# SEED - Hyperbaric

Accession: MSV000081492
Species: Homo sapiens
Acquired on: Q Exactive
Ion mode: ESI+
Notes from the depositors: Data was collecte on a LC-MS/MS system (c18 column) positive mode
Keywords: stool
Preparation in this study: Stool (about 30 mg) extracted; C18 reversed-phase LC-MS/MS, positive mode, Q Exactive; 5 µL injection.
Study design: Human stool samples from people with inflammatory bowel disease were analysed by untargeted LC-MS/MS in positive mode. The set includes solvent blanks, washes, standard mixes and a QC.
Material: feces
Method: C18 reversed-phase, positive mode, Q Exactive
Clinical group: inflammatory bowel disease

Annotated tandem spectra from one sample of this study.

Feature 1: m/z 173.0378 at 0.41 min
(72.0810,9),(84.0809,10),(86.0965,75),(113.0167,36) = C4H5N2S+,(114.0913,8),(127.0324,7) = C5H7N2S+,(129.1021,5),(132.1019,11),(155.0274,100) = C6H7N2OS+,(156.1383,12),(173.0379,20) = C6H9N2O2S+ precursor.
-> Likely formula C6H8N2O2S ([M+H]+, ion C6H9N2O2S+).

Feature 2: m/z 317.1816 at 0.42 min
(72.0810,69) = C4H10N+,(84.0444,15) = C4H6NO+,(84.0809,100) = C5H10N+,(86.0965,40) = C5H12N+,(89.0709,23) = C3H9N2O+,(116.0706,15) = C5H10NO2+,(118.0862,42) = C5H12NO2+,(129.1022,56) = C6H13N2O+,(130.0498,10) = C5H8NO3+,(143.1178,10) = C7H15N2O+,(147.0764,12) = C5H11N2O3+,(154.0975,23) = C7H12N3O+,(155.0815,24) = C7H11N2O2+,(157.1336,10) = C8H17N2O+,(182.0924,15) = C8H12N3O2+,(183.0765,22) = C8H11N2O3+,(200.1029,23) = C8H14N3O3+,(299.1711,16) = C13H23N4O4+.
-> Likely formula C13H24N4O5 ([M+H]+, ion C13H25N4O5+).
Structure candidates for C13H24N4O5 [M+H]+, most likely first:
Gln-Ala-Val, CC(NC(=O)C(N)CCC(N)=O)C(=O)NC(C(=O)O)C(C)C 0.49
none of these 0.51

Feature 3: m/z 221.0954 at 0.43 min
(56.0499,11) = C3H6N+,(70.0654,15) = C4H8N+,(72.0810,30) = C4H10N+,(84.0808,25) = C5H10N+,(104.0528,34) = C4H10NS+,(110.0712,25),(127.0865,20) = C6H11N2O+,(129.1022,17) = C6H13N2O+,(130.0651,12),(133.0317,30) = C5H9O2S+,(136.0756,11) = C8H10NO+,(150.0583,100) = C5H12NO2S+,(157.0760,13),(158.0602,18),(174.0583,22) = C7H12NO2S+,(175.0867,36),(203.0814,11),(221.0932,11) = C8H17N2O3S+ precursor.
-> Likely formula C8H16N2O3S ([M+H]+, ion C8H17N2O3S+). Likely class: Carboxylic acids and derivatives.
Structure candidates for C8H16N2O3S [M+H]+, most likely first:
Alanyl-methionine, CSCCC(NC(=O)C(C)N)C(=O)O 0.30
none of these 0.70

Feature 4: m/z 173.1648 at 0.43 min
(71.0494,7) = C4H7O+,(72.0810,9) = C4H10N+,(84.0809,4) = C5H10N+,(86.0965,100) = C5H12N+,(100.0756,8) = C5H10NO+,(103.1229,7) = C5H15N2+,(113.0168,8),(114.0913,28) = C6H12NO+,(131.1179,14) = C6H15N2O+,(155.0274,21),(156.1384,37) = C9H18NO+,(173.1649,44) = C9H21N2O+ precursor.
-> Likely formula C9H20N2O ([M+H]+, ion C9H21N2O+). Likely class: Carboximidic acids and derivatives.
Structure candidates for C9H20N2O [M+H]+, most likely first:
N-(5-aminopentyl)butanamide, CCCC(=O)NCCCCCN (in silico) 0.10
N-(5-aminopentyl)-2-methylpropanamide, CC(C)C(=O)NCCCCCN 0.09
none of these 0.81

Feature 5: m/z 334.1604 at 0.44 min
(60.0448,13) = C2H6NO+,(70.0654,9) = C4H8N+,(72.0810,32) = C4H10N+,(74.0603,21) = C3H8NO+,(84.0444,9) = C4H6NO+,(84.0809,20) = C5H10N+,(86.0965,51) = C5H12N+,(87.0553,12) = C3H7N2O+,(118.0862,25) = C5H12NO2+,(126.0550,11) = C6H8NO2+,(129.0658,9) = C5H9N2O2+,(129.1022,15) = C6H13N2O+,(171.0764,22) = C7H11N2O3+,(173.1285,100) = C8H17N2O2+,(187.1441,34) = C9H19N2O2+,(189.0870,33) = C7H13N2O4+,(201.1233,33) = C9H17N2O3+,(217.0821,29) = C8H13N2O5+.
-> Likely formula C13H23N3O7 ([M+H]+, ion C13H24N3O7+).

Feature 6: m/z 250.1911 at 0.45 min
(56.9652,6),(70.0654,8) = C4H8N+,(72.0810,7) = C4H10N+,(74.0603,7) = C3H8NO+,(84.0445,5) = C4H6NO+,(84.0809,17) = C5H10N+,(86.0965,65) = C5H12N+,(103.1229,37) = C5H15N2+,(120.0808,93) = C8H10N+,(129.1022,8) = C6H13N2O+,(150.0582,4),(178.0538,9),(222.0438,19),(233.1648,11) = C14H21N2O+,(240.0542,9),(250.1912,100) = C14H24N3O+ precursor.
-> Likely formula C14H23N3O ([M+H]+, ion C14H24N3O+). Likely class: Carboxylic acids and derivatives.
Structure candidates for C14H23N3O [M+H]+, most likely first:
2-amino-N-(5-aminopentyl)-3-phenylpropanamide, NCCCCCNC(=O)C(N)Cc1ccccc1 (in silico) 0.22
none of these 0.78

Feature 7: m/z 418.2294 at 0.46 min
(70.0654,25) = C4H8N+,(84.0445,9) = C4H6NO+,(84.0809,6) = C5H10N+,(86.0965,39) = C5H12N+,(113.0709,19) = C5H9N2O+,(115.0866,27) = C5H11N2O+,(116.0706,10) = C5H10NO2+,(129.0658,14) = C5H9N2O2+,(129.1022,7) = C6H13N2O+,(137.0458,24) = C5H5N4O+,(159.0765,100) = C6H11N2O3+,(176.1030,22) = C6H14N3O3+,(197.1285,53) = C10H17N2O2+,(215.1392,23) = C10H19N2O3+,(225.1236,11) = C11H17N2O3+,(355.1979,7) = C16H27N4O5+,(357.2133,9) = C16H29N4O5+,(383.1924,12) = C17H27N4O6+.
-> Likely formula C17H31N5O7 ([M+H]+, ion C17H32N5O7+). Likely class: Polypeptides.

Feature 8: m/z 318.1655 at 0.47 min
(72.0810,72) = C4H10N+,(84.0445,12) = C4H6NO+,(84.0809,24) = C5H10N+,(86.0965,100) = C5H12N+,(102.0550,28) = C4H8NO2+,(118.0863,40) = C5H12NO2+,(129.1022,12) = C6H13N2O+,(143.1180,26) = C7H15N2O+,(148.0604,12) = C5H10NO4+,(155.0815,31) = C7H11N2O2+,(157.1337,52) = C8H17N2O+,(173.0921,46) = C7H13N2O3+,(183.0766,10) = C8H11N2O3+,(185.1286,13) = C9H17N2O2+,(185.1649,13) = C10H21N2O+,(189.1235,8) = C8H17N2O3+,(201.0870,24) = C8H13N2O4+,(229.1183,8) = C10H17N2O4+.
-> Likely formula C13H23N3O6 ([M+H]+, ion C13H24N3O6+).

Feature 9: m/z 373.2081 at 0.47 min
(70.0654,100) = C4H8N+,(72.0810,9) = C4H10N+,(74.0603,11) = C3H8NO+,(86.0965,6) = C5H12N+,(118.0862,8) = C5H12NO2+,(127.0865,13) = C6H11N2O+,(131.0815,4) = C5H11N2O2+,(155.0815,40) = C7H11N2O2+,(159.0765,12) = C6H11N2O3+,(201.1233,22) = C9H17N2O3+,(219.1340,16) = C9H19N2O4+,(256.1290,23) = C11H18N3O4+,(258.1445,17) = C11H20N3O4+,(355.1978,18) = C16H27N4O5+,(373.2087,14) = C16H29N4O6+ precursor.
-> Likely formula C16H28N4O6 ([M+H]+, ion C16H29N4O6+). Likely class: Polypeptides.
Structure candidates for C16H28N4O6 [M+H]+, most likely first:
CC(C)C(NC(=O)C(NC(=O)CNC(=O)C1CCCN1)C(C)O)C(=O)O (in silico) 0.22
none of these 0.78

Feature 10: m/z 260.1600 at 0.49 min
(83.0605,44) = C4H7N2+,(84.0445,42) = C4H6NO+,(84.0808,15) = C5H10N+,(86.0965,63) = C5H12N+,(101.0709,8) = C4H9N2O+,(129.0658,27) = C5H9N2O2+,(129.1022,6) = C6H13N2O+,(132.1019,30) = C6H14NO2+,(143.1179,7) = C7H15N2O+,(157.1336,6) = C8H17N2O+,(196.1444,25) = C10H18N3O+,(197.1284,78) = C10H17N2O2+,(242.1499,100) = C11H20N3O3+,(243.1332,32) = C11H19N2O4+.
-> Likely formula C11H21N3O4 ([M+H]+, ion C11H22N3O4+). Likely class: Carboxylic acids and derivatives.
Structure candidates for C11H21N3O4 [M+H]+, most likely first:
Gln-Ile, CCC(C)C(NC(=O)C(N)CCC(N)=O)C(=O)O 0.10
Gln-Leu, CC(C)CC(NC(=O)C(N)CCC(N)=O)C(=O)O 0.06
none of these 0.84

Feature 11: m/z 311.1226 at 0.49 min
(70.0654,20),(84.0445,47) = C4H6NO+,(102.0549,9) = C4H8NO2+,(119.0492,5) = C8H7O+,(120.0808,8) = C8H10N+ phenylalanine immonium,(123.0440,8) = C7H7O2+,(136.0757,100) = C8H10NO+ tyrosine immonium,(147.0440,7) = C9H7O2+,(153.0652,5) = C7H9N2O2+,(165.0546,58) = C9H9O3+,(169.1334,5),(182.0812,87) = C9H12NO3+,(183.0844,5),(198.0848,16),(202.0862,11) = C12H12NO2+,(213.1234,21) = C10H17N2O3+,(247.1075,56) = C13H15N2O3+,(293.1126,29) = C14H17N2O5+.
-> [M+H]+ of alpha-Glutamyl-Tyrosine (C14H18N2O6); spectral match. NC(CCC(=O)O)C(O)=NC(Cc1ccc(O)cc1)C(=O)O. Compound class: Organic acids and derivatives > Carboxylic acids and derivatives.

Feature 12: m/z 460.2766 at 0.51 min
(70.0654,5) = C4H8N+,(72.0811,9) = C4H10N+,(84.0809,46) = C5H10N+,(86.0965,12) = C5H12N+,(101.1074,4) = C5H13N2+,(102.0550,8) = C4H8NO2+,(116.0706,6) = C5H10NO2+,(129.1022,100) = C6H13N2O+,(147.1129,7) = C6H15N2O2+,(155.0817,4) = C7H11N2O2+,(173.0923,10) = C7H13N2O3+,(201.0873,6) = C8H13N2O4+,(215.1391,7) = C10H19N2O3+,(240.1344,7) = C11H18N3O3+,(241.1160,7),(243.1702,6) = C12H23N2O3+,(260.1966,20) = C12H26N3O3+,(460.2730,14) = C20H38N5O7+ precursor.
-> Likely formula C20H37N5O7 ([M+H]+, ion C20H38N5O7+). Likely class: Polypeptides.
Structure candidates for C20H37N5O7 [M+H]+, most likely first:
CC(C)CC(NC(=O)C(CCCCN)NC(=O)C(CCC(=O)O)NC(=O)C(C)N)C(=O)O (in silico) 0.13
CCC(C)C(NC(=O)C(CCCCN)NC(=O)C(CCC(=O)O)NC(=O)C(C)N)C(=O)O (in silico) 0.03
none of these 0.84

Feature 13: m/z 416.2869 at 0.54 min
(70.0654,31) = C4H8N+,(72.0810,25) = C4H10N+,(84.0445,5) = C4H6NO+,(84.0809,43) = C5H10N+,(86.0965,54) = C5H12N+,(110.0714,6) = C5H8N3+,(116.0706,13) = C5H10NO2+,(129.1022,100) = C6H13N2O+,(130.0863,16) = C6H12NO2+,(143.1181,8) = C7H15N2O+,(147.1128,29) = C6H15N2O2+,(157.0974,8) = C7H13N2O2+,(183.1491,5) = C10H19N2O+,(189.1239,6) = C8H17N2O3+,(215.1392,20) = C10H19N2O3+,(228.1705,4) = C11H22N3O2+,(260.1967,12) = C12H26N3O3+,(416.2883,47) = C19H38N5O5+ precursor.
-> Likely formula C19H37N5O5 ([M+H]+, ion C19H38N5O5+). Likely class: Polypeptides.

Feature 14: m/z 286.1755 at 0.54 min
(70.0654,100) = C4H8N+,(72.0811,14) = C4H10N+,(84.0809,4) = C5H10N+,(86.0965,6) = C5H12N+,(116.0706,29) = C5H10NO2+,(141.1022,32) = C7H13N2O+,(143.1180,13) = C7H15N2O+,(169.0972,30),(189.1234,6) = C8H17N2O3+,(286.1756,9) = C13H24N3O4+ precursor.
-> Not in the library, but it fragments like Pro-ile (CCC(C)C(NC(=O)C1CCCN1)C(=O)O) offset by +57.0215 = +C2H3NO. That gives C13H23N3O4 ([M+H]+). The scaffold is a hypothesis.

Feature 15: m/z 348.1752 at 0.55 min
(60.0448,11) = C2H6NO+,(70.0654,16) = C4H8N+,(72.0811,13) = C4H10N+,(74.0603,6) = C3H8NO+,(84.0809,12) = C5H10N+,(86.0965,65) = C5H12N+,(88.0393,6) = C3H6NO2+,(105.0657,10) = C3H9N2O2+,(120.0656,11) = C4H10NO3+,(129.1022,9) = C6H13N2O+,(141.1022,8) = C7H13N2O+,(156.1023,6) = C8H14NO2+,(173.1286,12) = C8H17N2O2+,(183.1126,10) = C9H15N2O2+,(201.1234,100) = C9H17N2O3+,(216.0982,6) = C8H14N3O4+,(229.1184,12) = C10H17N2O4+,(330.1653,8) = C14H24N3O6+.
-> Likely formula C14H25N3O7 ([M+H]+, ion C14H26N3O7+). Likely class: Polypeptides.
Structure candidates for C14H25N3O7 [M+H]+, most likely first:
Asp-Leu-Thr, CC(C)CC(NC(=O)C(N)CC(=O)O)C(=O)NC(C(=O)O)C(C)O 0.13
Asp-Ile-Thr, CCC(C)C(NC(=O)C(N)CC(=O)O)C(=O)NC(C(=O)O)C(C)O 0.07
none of these 0.80

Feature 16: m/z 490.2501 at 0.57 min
(84.0445,61) = C4H6NO+,(84.0809,36) = C5H10N+,(86.0965,56) = C5H12N+,(101.0710,100) = C4H9N2O+,(102.0550,17) = C4H8NO2+,(120.0655,28) = C4H10NO3+,(129.0658,28) = C5H9N2O2+,(129.1022,37) = C6H13N2O+,(197.1284,54) = C10H17N2O2+,(212.1032,16) = C9H14N3O3+,(213.0870,36) = C9H13N2O4+,(215.1392,48) = C10H19N2O3+,(225.1236,21) = C11H17N2O3+,(230.1136,74) = C9H16N3O4+,(231.0975,54) = C9H15N2O5+,(240.1343,10) = C11H18N3O3+,(248.1239,29) = C9H18N3O5+,(353.1822,20).
-> Likely formula C20H35N5O9 ([M+H]+, ion C20H36N5O9+).

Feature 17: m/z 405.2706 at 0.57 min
(86.0965,34) = C5H12N+,(110.0713,7) = C5H8N3+,(132.1019,98) = C6H14NO2+,(143.1180,6) = C7H15N2O+,(157.1336,26) = C8H17N2O+,(185.1286,5) = C9H17N2O2+,(203.1391,100) = C9H19N2O3+,(204.1427,6).
-> Composition C18H37N4O6+; not identified further.

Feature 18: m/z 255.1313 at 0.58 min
(70.0655,3) = C4H8N+,(72.0810,4) = C4H10N+,(84.0445,6) = C4H6NO+,(84.0809,11) = C5H10N+,(86.0965,6) = C5H12N+,(98.0211,4) = C2H5NNaO2+,(105.9780,3),(110.0713,8),(120.0808,5) = C8H10N+,(129.1021,9) = C6H13N2O+,(136.0757,2) = C8H10NO+,(140.0342,4) = C6H6NO3+,(142.0475,44) = C4H9NNaO3+,(174.0220,8),(211.1054,30) = C8H16N2NaO3+,(237.9666,2),(255.1314,100) = C10H20N2NaO4+ precursor.
-> Likely formula C10H20N2O4 ([M+Na]+, ion C10H20N2NaO4+). Likely class: Carboxylic acids and derivatives.
Structure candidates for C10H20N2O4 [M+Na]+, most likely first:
Thr-Ile, CCC(C)C(NC(=O)C(N)C(C)O)C(=O)O 0.20
Threonylleucine, CC(C)CC(NC(=O)C(N)C(C)O)C(=O)O 0.10
Ile-Thr, CCC(C)C(N)C(=O)NC(C(=O)O)C(C)O 0.04
none of these 0.66

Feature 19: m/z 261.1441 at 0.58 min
(84.0445,70) = C4H6NO+,(86.0965,91) = C5H12N+,(102.0550,16) = C4H8NO2+,(129.0659,12) = C5H9N2O2+,(132.1019,91) = C6H14NO2+,(141.0658,8) = C6H9N2O2+,(197.1285,100) = C10H17N2O2+,(198.1316,5),(225.1236,9) = C11H17N2O3+,(242.1498,7),(243.1338,64) = C11H19N2O4+.
-> Likely formula C11H20N2O5 ([M+H]+, ion C11H21N2O5+). Likely class: Carboxylic acids and derivatives.
Structure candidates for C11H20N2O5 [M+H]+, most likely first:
glutamylisoleucine, CCC(C)C(NC(=O)C(N)CCC(=O)O)C(=O)O 0.43
Glu-Leu, CC(C)CC(NC(=O)C(N)CCC(=O)O)C(=O)O 0.03
gamma-Glu-Ile, CCC(C)C(NC(=O)CCC(N)C(=O)O)C(=O)O 0.03
none of these 0.51

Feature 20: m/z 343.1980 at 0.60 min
(70.0655,100) = C4H8N+,(72.0811,9) = C4H10N+,(84.0809,8) = C5H10N+,(86.0965,24) = C5H12N+,(89.0598,5) = C4H9O2+,(101.0710,8) = C4H9N2O+,(104.0528,6),(110.0713,19) = C5H8N3+,(116.0707,43) = C5H10NO2+,(129.0656,4) = C5H9N2O2+,(129.1022,7) = C6H13N2O+,(183.1130,10) = C9H15N2O2+,(201.1235,8) = C9H17N2O3+,(213.1236,10) = C10H17N2O3+,(215.1393,86) = C10H19N2O3+,(216.1429,5),(228.1344,8) = C10H18N3O3+.
-> Likely formula C15H26N4O5 ([M+H]+, ion C15H27N4O5+).
